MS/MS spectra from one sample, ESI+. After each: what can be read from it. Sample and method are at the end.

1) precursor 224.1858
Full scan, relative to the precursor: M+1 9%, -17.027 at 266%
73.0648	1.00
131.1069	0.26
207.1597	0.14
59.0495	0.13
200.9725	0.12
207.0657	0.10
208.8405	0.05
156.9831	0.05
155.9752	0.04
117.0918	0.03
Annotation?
C10H26NO4+; most likely C10H22O4 as [M+NH4]+. No structure assigned. Retention 8.9 min. CE 30.
Assigned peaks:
  207.1597: C10H23O4+ (loss of NH3)
  131.1069: C7H15O2+ (loss of C3H11NO2)
  73.0648: C4H9O+ (loss of C6H17NO3)
  59.0495: C3H7O+ (loss of C7H19NO3)
Possible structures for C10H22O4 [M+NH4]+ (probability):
  COCC(C)OCC(C)OCC(C)O (0.25)
  something else (0.75)

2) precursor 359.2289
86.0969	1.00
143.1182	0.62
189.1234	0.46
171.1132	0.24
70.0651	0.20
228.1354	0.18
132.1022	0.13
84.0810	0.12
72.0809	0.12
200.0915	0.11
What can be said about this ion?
C16H31N4O5+; most likely C16H30N4O5 as [M+H]+. No structure assigned. Retention 8.5 min. CE 30.
Assigned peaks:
  228.1354: C10H18N3O3+ (loss of C6H13NO2)
  200.0915: C9H14NO4+ (loss of C7H17N3O)
  189.1234: C8H17N2O3+ (loss of C8H14N2O2)
  171.1132: C8H15N2O2+ (loss of C8H16N2O3)
  143.1182: C7H15N2O+
  132.1022: C6H14NO2+
  86.0969: C5H12N+
  84.0810: C5H10N+
  72.0809: C4H10N+
  70.0651: C4H8N+

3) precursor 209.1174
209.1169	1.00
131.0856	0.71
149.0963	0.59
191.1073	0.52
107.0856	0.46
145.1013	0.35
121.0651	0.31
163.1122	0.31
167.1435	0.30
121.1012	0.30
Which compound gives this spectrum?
The ion is C12H17O3+. Retention 8.6 min. CE 30.
Assigned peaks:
  209.1169: C12H17O3+ (precursor)
  191.1073: C12H15O2+ (loss of H2O)
  163.1122: C11H15O+ (loss of CH2O2)
  149.0963: C10H13O+ (loss of C2H4O2)
  145.1013: C11H13+ (loss of CH2O2 + H2O)
  131.0856: C10H11+ (loss of C2H6O3)
  121.1012: C9H13+ (loss of C3H4O3)
  121.0651: C8H9O+ (loss of C4H8O2)
  107.0856: C8H11+ (loss of C4H6O3)

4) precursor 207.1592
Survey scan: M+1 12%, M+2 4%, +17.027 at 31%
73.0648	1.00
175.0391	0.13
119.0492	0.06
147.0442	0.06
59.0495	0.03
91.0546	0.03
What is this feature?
C10H23O4+; most likely C10H22O4 as [M+H]+. No structure assigned. Retention 9.1 min. CE 30.
Assigned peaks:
  73.0648: C4H9O+ (loss of C6H14O3)
Possible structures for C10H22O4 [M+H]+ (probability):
  COCC(C)OCC(C)OCC(C)O (0.22)
  2-[2-(2-methoxypropoxy)propoxy]propan-1-ol, COC(C)COC(C)COC(C)CO (0.07)
  3-[3-(3-methoxypropoxy)propoxy]propan-1-ol, COCCCOCCCOCCCO (0.05)
  something else (0.66)

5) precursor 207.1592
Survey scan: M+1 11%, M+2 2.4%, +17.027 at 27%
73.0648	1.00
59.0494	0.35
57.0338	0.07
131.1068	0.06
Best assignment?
The ion is C10H23O4+. Retention 8.7 min. CE 30.
Assigned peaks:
  131.1068: C7H15O2+ (loss of C3H8O2)
  73.0648: C4H9O+ (loss of C6H14O3)
  59.0494: C3H7O+ (loss of C7H16O3)
  57.0338: C3H5O+ (loss of C7H18O3)

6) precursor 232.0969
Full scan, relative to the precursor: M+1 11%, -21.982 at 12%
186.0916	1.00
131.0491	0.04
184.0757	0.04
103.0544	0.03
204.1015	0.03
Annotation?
The ion is C13H14NO3+. Likely class: Carboxylic acids and derivatives. Retention 8.9 min. CE 30.
Assigned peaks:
  186.0916: C12H12NO+ (loss of CH2O2)
  131.0491: C9H7O+ (loss of C4H7NO2)
Possible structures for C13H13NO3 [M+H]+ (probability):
  2-(furan-2-ylamino)-3-phenylpropanoic acid, O=C(O)C(Cc1ccccc1)Nc1ccco1 (0.08)
  O=C(O)C(Cc1ccccc1)N1CC=CC1=O (in silico) (0.04)
  something else (0.88)

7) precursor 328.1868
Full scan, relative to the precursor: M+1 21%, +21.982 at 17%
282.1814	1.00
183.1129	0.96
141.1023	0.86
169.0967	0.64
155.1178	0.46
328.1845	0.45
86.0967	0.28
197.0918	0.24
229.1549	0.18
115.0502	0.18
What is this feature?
Tentative composition C15H26N3O5+. Retention 8.7 min. CE 30.
Assigned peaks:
  328.1845: C15H26N3O5+ (precursor)
  282.1814: C14H24N3O3+ (loss of CH2O2)
  229.1549: C11H21N2O3+ (loss of C4H5NO2)
  197.0918: C9H13N2O3+ (loss of C6H13NO2)
  183.1129: C9H15N2O2+ (loss of C6H11NO3)
  169.0967: C8H13N2O2+ (loss of C7H13NO3)
  155.1178: C8H15N2O+ (loss of C7H11NO4)
  141.1023: C7H13N2O+ (loss of C8H13NO4)
  115.0502: C4H7N2O2+
  86.0967: C5H12N+

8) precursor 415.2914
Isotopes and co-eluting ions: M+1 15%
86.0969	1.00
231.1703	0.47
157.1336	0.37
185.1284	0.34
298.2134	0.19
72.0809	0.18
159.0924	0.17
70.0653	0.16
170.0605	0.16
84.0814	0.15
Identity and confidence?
C20H39N4O5+; most likely C20H38N4O5 as [M+H]+. No structure assigned. Likely class: Polypeptides. Retention 9.1 min. CE 30.
Assigned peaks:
  298.2134: C15H28N3O3+ (loss of C5H11NO2)
  231.1703: C11H23N2O3+ (loss of C9H16N2O2)
  185.1284: C9H17N2O2+
  170.0605: C11H8NO+
  159.0924: C10H11N2+
  157.1336: C8H17N2O+
  86.0969: C5H12N+
  84.0814: C5H10N+
  72.0809: C4H10N+
  70.0653: C4H8N+

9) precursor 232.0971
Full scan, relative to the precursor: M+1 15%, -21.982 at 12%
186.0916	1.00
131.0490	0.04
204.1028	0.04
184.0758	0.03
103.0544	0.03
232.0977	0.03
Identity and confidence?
The ion is C13H14NO3+. Retention 9.0 min. CE 30.
Assigned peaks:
  232.0977: C13H14NO3+ (precursor)
  186.0916: C12H12NO+ (loss of CH2O2)
  131.0490: C9H7O+ (loss of C4H7NO2)
Possible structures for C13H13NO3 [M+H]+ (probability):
  2-(furan-2-ylamino)-3-phenylpropanoic acid, O=C(O)C(Cc1ccccc1)Nc1ccco1 (0.08)
  O=C(O)C(Cc1ccccc1)N1CC=CC1=O (in silico) (0.04)
  something else (0.88)

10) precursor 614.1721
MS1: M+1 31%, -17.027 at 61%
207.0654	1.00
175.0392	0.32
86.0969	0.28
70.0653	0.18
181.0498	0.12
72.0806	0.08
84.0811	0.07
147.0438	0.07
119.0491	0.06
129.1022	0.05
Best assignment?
The ion is C26H32NO16+. Retention 9.0 min. CE 30.
Assigned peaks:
  207.0654: C11H11O4+
  181.0498: C9H9O4+
  175.0392: C10H7O3+
  147.0438: C9H7O2+
  119.0491: C8H7O+

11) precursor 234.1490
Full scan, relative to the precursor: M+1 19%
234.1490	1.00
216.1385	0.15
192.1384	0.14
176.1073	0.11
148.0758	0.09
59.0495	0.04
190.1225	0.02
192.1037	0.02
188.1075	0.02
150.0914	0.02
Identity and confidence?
The ion is C14H20NO2+. Retention 8.6 min. CE 30.
Assigned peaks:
  234.1490: C14H20NO2+ (precursor)
  216.1385: C14H18NO+ (loss of H2O)
  192.1384: C12H18NO+ (loss of C2H2O)
  190.1225: C12H16NO+ (loss of C2H4O)
  188.1075: C12H14NO+ (loss of C2H6O)
  176.1073: C11H14NO+ (loss of C3H6O)
  150.0914: C9H12NO+ (loss of C5H8O)
  148.0758: C9H10NO+ (loss of C5H10O)
  59.0495: C3H7O+ (loss of C11H13NO)

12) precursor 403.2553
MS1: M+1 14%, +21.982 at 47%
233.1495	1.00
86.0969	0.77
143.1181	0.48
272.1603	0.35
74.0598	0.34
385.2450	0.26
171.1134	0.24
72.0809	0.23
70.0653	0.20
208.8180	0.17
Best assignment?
C18H35N4O6+; most likely C18H34N4O6 as [M+H]+. No structure assigned. Retention 8.7 min. CE 30.
Assigned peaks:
  385.2450: C18H33N4O5+ (loss of H2O)
  272.1603: C12H22N3O4+ (loss of C6H13NO2)
  233.1495: C10H21N2O4+ (loss of C8H14N2O2)
  171.1134: C8H15N2O2+
  143.1181: C7H15N2O+
  86.0969: C5H12N+
  74.0598: C3H8NO+
  72.0809: C4H10N+
  70.0653: C4H8N+

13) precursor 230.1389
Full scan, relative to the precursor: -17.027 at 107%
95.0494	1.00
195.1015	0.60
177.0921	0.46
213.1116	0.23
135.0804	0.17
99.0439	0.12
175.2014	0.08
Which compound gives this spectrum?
C11H20NO4+; most likely C11H16O4 as [M+NH4]+. No structure assigned. Retention 9.2 min. CE 30.
Assigned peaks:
  213.1116: C11H17O4+ (loss of NH3)
  195.1015: C11H15O3+ (loss of H2O + NH3)
  177.0921: C11H13O2+ (loss of 2 H2O + NH3)
  135.0804: C9H11O+ (loss of C2H9NO3)
  99.0439: C5H7O2+ (loss of C6H13NO2)
  95.0494: C6H7O+ (loss of C5H13NO3)

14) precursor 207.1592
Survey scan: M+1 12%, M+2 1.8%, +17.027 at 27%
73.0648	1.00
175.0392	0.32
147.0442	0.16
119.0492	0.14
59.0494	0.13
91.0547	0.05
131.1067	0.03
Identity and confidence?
C10H23O4+; most likely C10H22O4 as [M+H]+. No structure assigned. Retention 9.0 min. CE 30.
Assigned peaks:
  91.0547: C7H7+ (loss of C3H16O4)
  73.0648: C4H9O+ (loss of C6H14O3)
  59.0494: C3H7O+ (loss of C7H16O3)
Possible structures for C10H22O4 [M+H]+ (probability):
  COCC(C)OCC(C)OCC(C)O (0.22)
  2-[2-(2-methoxypropoxy)propoxy]propan-1-ol, COC(C)COC(C)COC(C)CO (0.07)
  3-[3-(3-methoxypropoxy)propoxy]propan-1-ol, COCCCOCCCOCCCO (0.05)
  something else (0.66)

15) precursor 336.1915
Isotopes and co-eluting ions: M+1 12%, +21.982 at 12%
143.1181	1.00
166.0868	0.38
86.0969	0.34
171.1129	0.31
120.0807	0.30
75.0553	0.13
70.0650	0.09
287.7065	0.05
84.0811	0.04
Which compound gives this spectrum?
C17H26N3O4+; most likely C17H25N3O4 as [M+H]+. No structure assigned. Retention 9.0 min. CE 30.
Assigned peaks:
  171.1129: C8H15N2O2+ (loss of C9H11NO2)
  166.0868: C9H12NO2+ (loss of C8H14N2O2)
  143.1181: C7H15N2O+ (loss of C10H11NO3)
  120.0807: C8H10N+
  86.0969: C5H12N+
  84.0811: C5H10N+
  75.0553: C2H7N2O+
  70.0650: C4H8N+
Possible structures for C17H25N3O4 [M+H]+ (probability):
  Gly-Leu-Phe, CC(C)CC(NC(=O)CN)C(=O)NC(Cc1ccccc1)C(=O)O (0.20)
  Leu-Gly-Phe, CC(C)CC(N)C(=O)NCC(=O)NC(Cc1ccccc1)C(=O)O (0.05)
  Val-Ala-Phe, CC(NC(=O)C(N)C(C)C)C(=O)NC(Cc1ccccc1)C(=O)O (0.04)
  something else (0.71)

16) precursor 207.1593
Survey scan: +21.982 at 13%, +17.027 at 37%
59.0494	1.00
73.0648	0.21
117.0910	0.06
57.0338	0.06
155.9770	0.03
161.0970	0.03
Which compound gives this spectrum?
C10H23O4+; most likely C10H22O4 as [M+H]+. No structure assigned. Retention 8.6 min. CE 30.
Assigned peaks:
  117.0910: C6H13O2+ (loss of C4H10O2)
  73.0648: C4H9O+ (loss of C6H14O3)
  59.0494: C3H7O+ (loss of C7H16O3)
  57.0338: C3H5O+ (loss of C7H18O3)
Possible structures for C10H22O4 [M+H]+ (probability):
  COCC(C)OCC(C)OCC(C)O (0.09)
  2-[2-(2-methoxypropoxy)propoxy]propan-1-ol, COC(C)COC(C)COC(C)CO (0.05)
  3-[3-(3-methoxypropoxy)propoxy]propan-1-ol, COCCCOCCCOCCCO (0.04)
  something else (0.82)

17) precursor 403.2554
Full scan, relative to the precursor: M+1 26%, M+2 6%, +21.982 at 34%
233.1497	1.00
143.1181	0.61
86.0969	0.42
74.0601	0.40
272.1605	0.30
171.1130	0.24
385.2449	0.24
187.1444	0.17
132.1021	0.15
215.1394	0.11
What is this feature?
C18H35N4O6+; most likely C18H34N4O6 as [M+H]+. No structure assigned. Retention 8.6 min. CE 30.
Assigned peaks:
  385.2449: C18H33N4O5+ (loss of H2O)
  272.1605: C12H22N3O4+ (loss of C6H13NO2)
  233.1497: C10H21N2O4+ (loss of C8H14N2O2)
  215.1394: C10H19N2O3+ (loss of C8H16N2O3)
  187.1444: C9H19N2O2+
  171.1130: C8H15N2O2+
  143.1181: C7H15N2O+
  132.1021: C6H14NO2+
  86.0969: C5H12N+
  74.0601: C3H8NO+

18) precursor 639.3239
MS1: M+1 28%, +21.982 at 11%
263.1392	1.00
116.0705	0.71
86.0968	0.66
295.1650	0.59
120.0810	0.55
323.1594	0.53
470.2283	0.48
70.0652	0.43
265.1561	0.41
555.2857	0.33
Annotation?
C30H47N4O11+; most likely C30H46N4O11 as [M+H]+. No structure assigned. Retention 8.9 min. CE 30.
Assigned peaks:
  323.1594: C16H23N2O5+
  295.1650: C15H23N2O4+
  263.1392: C14H19N2O3+
  120.0810: C8H10N+
  116.0705: C5H10NO2+
  86.0968: C5H12N+
  70.0652: C4H8N+
Possible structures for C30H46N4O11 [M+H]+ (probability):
  CC(C)CC(NC(=O)C(NCC(=O)C(O)C(O)C(O)CO)C(C)O)C(=O)NC(Cc1ccccc1)C(=O)N1CCCC1C(=O)O (in silico) (0.18)
  something else (0.82)

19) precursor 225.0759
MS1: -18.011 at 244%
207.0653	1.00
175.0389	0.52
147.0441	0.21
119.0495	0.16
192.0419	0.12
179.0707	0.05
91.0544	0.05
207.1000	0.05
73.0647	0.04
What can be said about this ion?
Sinapic acid, C11H12O5, [M+H]+, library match (level 2). SMILES COc1cc(C=CC(=O)O)cc(OC)c1O. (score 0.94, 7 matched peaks). Retention 8.9 min. CE 30.
Assigned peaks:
  207.0653: C11H11O4+ (loss of H2O)
  192.0419: C10H8O4+•
  179.0707: C10H11O3+ (loss of CH2O2)
  175.0389: C10H7O3+ (loss of CH6O2)
  147.0441: C9H7O2+ coumaroyl acylium
  119.0495: C8H7O+ (loss of C3H6O4)
  91.0544: C7H7+ benzyl/tropylium

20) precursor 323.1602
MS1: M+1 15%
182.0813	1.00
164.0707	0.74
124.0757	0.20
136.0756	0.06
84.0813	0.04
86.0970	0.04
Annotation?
Tentative composition C16H23N2O5+. Retention 8.4 min. CE 30.
Assigned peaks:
  182.0813: C9H12NO3+ (loss of C7H11NO2)
  164.0707: C9H10NO2+ (loss of C7H13NO3)
  136.0756: C8H10NO+ (loss of C8H13NO4)
  124.0757: C7H10NO+ (loss of C9H13NO4)

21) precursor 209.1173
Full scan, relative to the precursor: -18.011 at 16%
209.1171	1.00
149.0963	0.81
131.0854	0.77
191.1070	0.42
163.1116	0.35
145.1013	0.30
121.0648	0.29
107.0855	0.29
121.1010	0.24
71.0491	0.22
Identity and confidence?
The ion is C12H17O3+. Retention 8.5 min. CE 30.
Assigned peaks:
  209.1171: C12H17O3+ (precursor)
  191.1070: C12H15O2+ (loss of H2O)
  163.1116: C11H15O+ (loss of CH2O2)
  149.0963: C10H13O+ (loss of C2H4O2)
  145.1013: C11H13+ (loss of CH2O2 + H2O)
  131.0854: C10H11+ (loss of C2H6O3)
  121.1010: C9H13+ (loss of C3H4O3)
  121.0648: C8H9O+ (loss of C4H8O2)
  107.0855: C8H11+ (loss of C4H6O3)
  71.0491: C4H7O+ (loss of C8H10O2)

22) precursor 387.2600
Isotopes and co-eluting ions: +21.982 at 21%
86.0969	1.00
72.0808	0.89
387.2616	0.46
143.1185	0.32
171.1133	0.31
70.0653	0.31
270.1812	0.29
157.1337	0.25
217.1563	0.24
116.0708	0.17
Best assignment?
C18H35N4O5+; most likely C18H34N4O5 as [M+H]+. No structure assigned. Retention 8.5 min. CE 30.
Assigned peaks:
  387.2616: C18H35N4O5+ (precursor)
  270.1812: C13H24N3O3+ (loss of C5H11NO2)
  171.1133: C8H15N2O2+
  157.1337: C8H17N2O+
  143.1185: C7H15N2O+
  116.0708: C5H10NO2+
  86.0969: C5H12N+
  72.0808: C4H10N+
  70.0653: C4H8N+

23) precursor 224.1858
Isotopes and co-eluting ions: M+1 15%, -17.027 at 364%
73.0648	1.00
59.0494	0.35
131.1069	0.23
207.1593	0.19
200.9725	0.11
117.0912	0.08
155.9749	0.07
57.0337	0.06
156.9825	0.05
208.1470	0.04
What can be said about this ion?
C10H26NO4+; most likely C10H22O4 as [M+NH4]+. No structure assigned. Retention 8.7 min. CE 30.
Assigned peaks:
  207.1593: C10H23O4+ (loss of NH3)
  131.1069: C7H15O2+ (loss of C3H11NO2)
  117.0912: C6H13O2+ (loss of C4H13NO2)
  73.0648: C4H9O+ (loss of C6H17NO3)
  59.0494: C3H7O+ (loss of C7H19NO3)
  57.0337: C3H5O+ (loss of C7H21NO3)
Possible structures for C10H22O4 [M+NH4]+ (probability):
  COCC(C)OCC(C)OCC(C)O (0.25)
  something else (0.75)

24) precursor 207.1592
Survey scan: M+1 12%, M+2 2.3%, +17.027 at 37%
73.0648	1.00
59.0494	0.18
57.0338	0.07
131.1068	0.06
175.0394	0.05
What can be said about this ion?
The ion is C10H23O4+. Retention 8.8 min. CE 30.
Assigned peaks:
  131.1068: C7H15O2+ (loss of C3H8O2)
  73.0648: C4H9O+ (loss of C6H14O3)
  59.0494: C3H7O+ (loss of C7H16O3)
  57.0338: C3H5O+ (loss of C7H18O3)

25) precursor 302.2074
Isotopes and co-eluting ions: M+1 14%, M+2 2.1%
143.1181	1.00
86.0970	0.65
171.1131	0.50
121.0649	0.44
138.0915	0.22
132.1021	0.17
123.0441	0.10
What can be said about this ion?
C14H28N3O4+; most likely C14H27N3O4 as [M+H]+. No structure assigned. Retention 8.5 min. CE 30.
Assigned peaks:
  171.1131: C8H15N2O2+ (loss of C6H13NO2)
  143.1181: C7H15N2O+ (loss of C7H13NO3)
  138.0915: C8H12NO+ (loss of C6H16N2O3)
  132.1021: C6H14NO2+ (loss of C8H14N2O2)
  123.0441: C7H7O2+ (loss of C7H21N3O2)
  121.0649: C8H9O+ (loss of C6H19N3O3)
  86.0970: C5H12N+
Possible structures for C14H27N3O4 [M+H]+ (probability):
  Gly-Ile-Ile, CCC(C)C(NC(=O)C(NC(=O)CN)C(C)CC)C(=O)O (0.17)
  Gly-Leu-Ile, CCC(C)C(NC(=O)C(CC(C)C)NC(=O)CN)C(=O)O (0.05)
  Gly-Ile-Leu, CCC(C)C(NC(=O)CN)C(=O)NC(CC(C)C)C(=O)O (0.04)
  something else (0.74)

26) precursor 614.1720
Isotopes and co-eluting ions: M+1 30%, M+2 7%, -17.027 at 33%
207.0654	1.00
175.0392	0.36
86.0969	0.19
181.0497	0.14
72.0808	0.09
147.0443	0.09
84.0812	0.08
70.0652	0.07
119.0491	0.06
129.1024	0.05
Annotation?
The ion is C26H32NO16+. Retention 8.9 min. CE 30.
Assigned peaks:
  207.0654: C11H11O4+
  181.0497: C9H9O4+
  175.0392: C10H7O3+
  147.0443: C9H7O2+
  119.0491: C8H7O+

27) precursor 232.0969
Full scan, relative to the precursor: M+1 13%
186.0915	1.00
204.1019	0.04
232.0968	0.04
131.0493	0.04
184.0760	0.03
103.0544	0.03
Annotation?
The ion is C13H14NO3+. Retention 8.8 min. CE 30.
Assigned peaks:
  232.0968: C13H14NO3+ (precursor)
  186.0915: C12H12NO+ (loss of CH2O2)
Possible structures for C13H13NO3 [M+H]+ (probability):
  2-(furan-2-ylamino)-3-phenylpropanoic acid, O=C(O)C(Cc1ccccc1)Nc1ccco1 (0.08)
  O=C(O)C(Cc1ccccc1)N1CC=CC1=O (in silico) (0.04)
  something else (0.88)

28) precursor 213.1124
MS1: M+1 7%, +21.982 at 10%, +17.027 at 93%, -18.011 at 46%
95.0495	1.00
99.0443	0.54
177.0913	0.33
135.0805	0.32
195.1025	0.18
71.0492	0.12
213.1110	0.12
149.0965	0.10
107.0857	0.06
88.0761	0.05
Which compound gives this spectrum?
The ion is C11H17O4+. Retention 9.2 min. CE 30.
Assigned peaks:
  213.1110: C11H17O4+ (precursor)
  195.1025: C11H15O3+ (loss of H2O)
  177.0913: C11H13O2+ (loss of 2 H2O)
  149.0965: C10H13O+ (loss of CH2O2 + H2O)
  135.0805: C9H11O+ (loss of C2H6O3)
  107.0857: C8H11+ (loss of C3H6O4)
  99.0443: C5H7O2+ (loss of C6H10O2)
  95.0495: C6H7O+ (loss of C5H10O3)
  71.0492: C4H7O+ (loss of C7H10O3)

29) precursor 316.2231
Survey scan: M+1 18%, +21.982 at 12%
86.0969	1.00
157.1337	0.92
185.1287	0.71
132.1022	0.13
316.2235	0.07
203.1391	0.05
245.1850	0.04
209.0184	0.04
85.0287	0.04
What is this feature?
C15H30N3O4+; most likely C15H29N3O4 as [M+H]+. No structure assigned. Retention 8.5 min. CE 30.
Assigned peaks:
  316.2235: C15H30N3O4+ (precursor)
  203.1391: C9H19N2O3+ (loss of C6H11NO)
  185.1287: C9H17N2O2+ (loss of C6H13NO2)
  157.1337: C8H17N2O+ (loss of C7H13NO3)
  132.1022: C6H14NO2+ (loss of C9H16N2O2)
  86.0969: C5H12N+
Possible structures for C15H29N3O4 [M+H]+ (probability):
  Ala-Ile-Ile, CCC(C)C(NC(=O)C(NC(=O)C(C)N)C(C)CC)C(=O)O (0.08)
  Ala-Ile-Leu, CCC(C)C(NC(=O)C(C)N)C(=O)NC(CC(C)C)C(=O)O (0.06)
  Ala-Leu-Ile, CCC(C)C(NC(=O)C(CC(C)C)NC(=O)C(C)N)C(=O)O (0.05)
  Ala-Leu-Leu, CC(C)CC(NC(=O)C(CC(C)C)NC(=O)C(C)N)C(=O)O (0.03)
  something else (0.78)

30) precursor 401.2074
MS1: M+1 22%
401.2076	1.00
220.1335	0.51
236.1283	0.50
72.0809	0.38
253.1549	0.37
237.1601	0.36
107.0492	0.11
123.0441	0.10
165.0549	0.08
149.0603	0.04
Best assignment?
The ion is C22H29N2O5+. Retention 8.6 min. CE 30.
Assigned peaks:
  401.2076: C22H29N2O5+ (precursor)
  253.1549: C13H21N2O3+ (loss of C9H8O2)
  237.1601: C13H21N2O2+ (loss of C9H8O3)
  236.1283: C13H18NO3+ (loss of C9H11NO2)
  220.1335: C13H18NO2+ (loss of C9H11NO3)
  165.0549: C9H9O3+
  149.0603: C9H9O2+
  123.0441: C7H7O2+
  107.0492: C7H7O+
  72.0809: C4H10N+

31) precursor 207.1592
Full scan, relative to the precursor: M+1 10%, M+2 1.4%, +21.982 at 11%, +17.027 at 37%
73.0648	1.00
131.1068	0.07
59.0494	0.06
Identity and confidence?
C10H23O4+; most likely C10H22O4 as [M+H]+. No structure assigned. Likely class: Organooxygen compounds. Retention 9.0 min. CE 30.
Assigned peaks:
  131.1068: C7H15O2+ (loss of C3H8O2)
  73.0648: C4H9O+ (loss of C6H14O3)
  59.0494: C3H7O+ (loss of C7H16O3)
Possible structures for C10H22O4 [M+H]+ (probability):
  COCC(C)OCC(C)OCC(C)O (0.44)
  2-[2-(2-methoxypropoxy)propoxy]propan-1-ol, COC(C)COC(C)COC(C)CO (0.04)
  something else (0.52)

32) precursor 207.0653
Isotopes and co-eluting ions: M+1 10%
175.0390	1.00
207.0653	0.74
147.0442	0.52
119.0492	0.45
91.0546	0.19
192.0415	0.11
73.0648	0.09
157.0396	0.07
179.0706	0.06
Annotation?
The ion is C11H11O4+. Retention 9.2 min. CE 30.
Assigned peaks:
  207.0653: C11H11O4+ (precursor)
  192.0415: C10H8O4+•
  179.0706: C10H11O3+ (loss of CO)
  175.0390: C10H7O3+ (loss of CH4O)
  147.0442: C9H7O2+ (loss of C2H4O2)
  119.0492: C8H7O+ (loss of C3H4O3)
  91.0546: C7H7+ (loss of C4H4O4)

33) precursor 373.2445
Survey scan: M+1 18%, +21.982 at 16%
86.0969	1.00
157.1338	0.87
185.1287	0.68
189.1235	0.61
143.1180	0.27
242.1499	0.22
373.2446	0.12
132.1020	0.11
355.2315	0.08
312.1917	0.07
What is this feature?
C17H33N4O5+; most likely C17H32N4O5 as [M+H]+. No structure assigned. Retention 8.5 min. CE 30.
Assigned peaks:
  373.2446: C17H33N4O5+ (precursor)
  312.1917: C15H26N3O4+ (loss of C2H7NO)
  242.1499: C11H20N3O3+ (loss of C6H13NO2)
  189.1235: C8H17N2O3+ (loss of C9H16N2O2)
  185.1287: C9H17N2O2+ (loss of C8H16N2O3)
  157.1338: C8H17N2O+
  143.1180: C7H15N2O+
  132.1020: C6H14NO2+
  86.0969: C5H12N+

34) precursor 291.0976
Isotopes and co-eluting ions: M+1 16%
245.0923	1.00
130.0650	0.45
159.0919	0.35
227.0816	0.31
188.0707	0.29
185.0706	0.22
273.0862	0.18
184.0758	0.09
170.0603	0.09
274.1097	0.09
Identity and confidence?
The ion is C14H15N2O5+. Likely class: Carboxylic acids and derivatives. Retention 8.6 min. CE 30.
Assigned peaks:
  245.0923: C13H13N2O3+ (loss of CH2O2)
  227.0816: C13H11N2O2+ (loss of CH2O2 + H2O)
  188.0707: C11H10NO2+ (loss of C3H5NO3)
  185.0706: C11H9N2O+ (loss of C3H6O4)
  184.0758: C12H10NO+ (loss of C2H5NO4)
  170.0603: C11H8NO+ (loss of C3H7NO4)
  159.0919: C10H11N2+ (loss of C4H4O5)
  130.0650: C9H8N+ (loss of C5H7NO5)

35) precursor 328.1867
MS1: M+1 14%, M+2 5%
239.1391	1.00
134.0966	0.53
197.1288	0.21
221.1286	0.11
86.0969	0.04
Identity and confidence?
Formula C15H25N3O5 ([M+H]+), rings plus double bonds: 5. No structure assigned. Retention 9.2 min. CE 30.
Assigned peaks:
  239.1391: C12H19N2O3+ (loss of C3H7NO2)
  221.1286: C12H17N2O2+ (loss of C3H9NO3)
  197.1288: C10H17N2O2+ (loss of C5H9NO3)
  134.0966: C9H12N+ (loss of C6H14N2O5)

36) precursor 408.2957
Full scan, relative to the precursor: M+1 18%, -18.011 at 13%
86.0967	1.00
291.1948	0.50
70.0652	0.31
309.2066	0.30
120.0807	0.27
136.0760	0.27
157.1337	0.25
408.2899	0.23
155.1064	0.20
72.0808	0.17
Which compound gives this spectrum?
Precursor ion composition C20H42NO7+; no structure assigned. Retention 9.1 min. CE 30.
Assigned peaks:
  309.2066: C18H29O4+ (loss of C2H13NO3)
  291.1948: C18H27O3+ (loss of C2H15NO4)
  155.1064: C9H15O2+

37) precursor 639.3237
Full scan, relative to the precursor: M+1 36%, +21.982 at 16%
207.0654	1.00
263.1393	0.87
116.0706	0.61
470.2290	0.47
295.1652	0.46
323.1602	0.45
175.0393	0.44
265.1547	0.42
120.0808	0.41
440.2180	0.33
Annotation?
C30H47N4O11+; most likely C30H46N4O11 as [M+H]+. No structure assigned. Retention 9.0 min. CE 30.
Assigned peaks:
  470.2290: C27H34O7+•
  323.1602: C16H23N2O5+
  295.1652: C15H23N2O4+
  265.1547: C14H21N2O3+
  263.1393: C14H19N2O3+
  207.0654: C11H11O4+
  175.0393: C10H7O3+
  120.0808: C8H10N+
  116.0706: C5H10NO2+
Possible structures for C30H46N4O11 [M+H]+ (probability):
  CC(C)CC(NC(=O)C(NCC(=O)C(O)C(O)C(O)CO)C(C)O)C(=O)NC(Cc1ccccc1)C(=O)N1CCCC1C(=O)O (in silico) (0.18)
  something else (0.82)

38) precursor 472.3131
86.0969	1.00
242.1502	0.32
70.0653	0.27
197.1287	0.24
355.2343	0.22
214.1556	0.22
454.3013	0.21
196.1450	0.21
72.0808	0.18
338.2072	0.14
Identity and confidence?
C22H42N5O6+; most likely C22H41N5O6 as [M+H]+. No structure assigned. Retention 9.1 min. CE 30.
Assigned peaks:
  355.2343: C17H31N4O4+ (loss of C5H11NO2)
  338.2072: C17H28N3O4+ (loss of C5H14N2O2)
  242.1502: C11H20N3O3+
  214.1556: C10H20N3O2+
  197.1287: C10H17N2O2+
  196.1450: C10H18N3O+
  86.0969: C5H12N+
  72.0808: C4H10N+
  70.0653: C4H8N+

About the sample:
Acquired on: Thermo Q Exactive Orbitrap
Run type: pooled QC
Sample: chromatography: Reversed phase; Thermo Hypersil GOLD aQ (100 x 2.1mm,1.9um); material: Feces
Project: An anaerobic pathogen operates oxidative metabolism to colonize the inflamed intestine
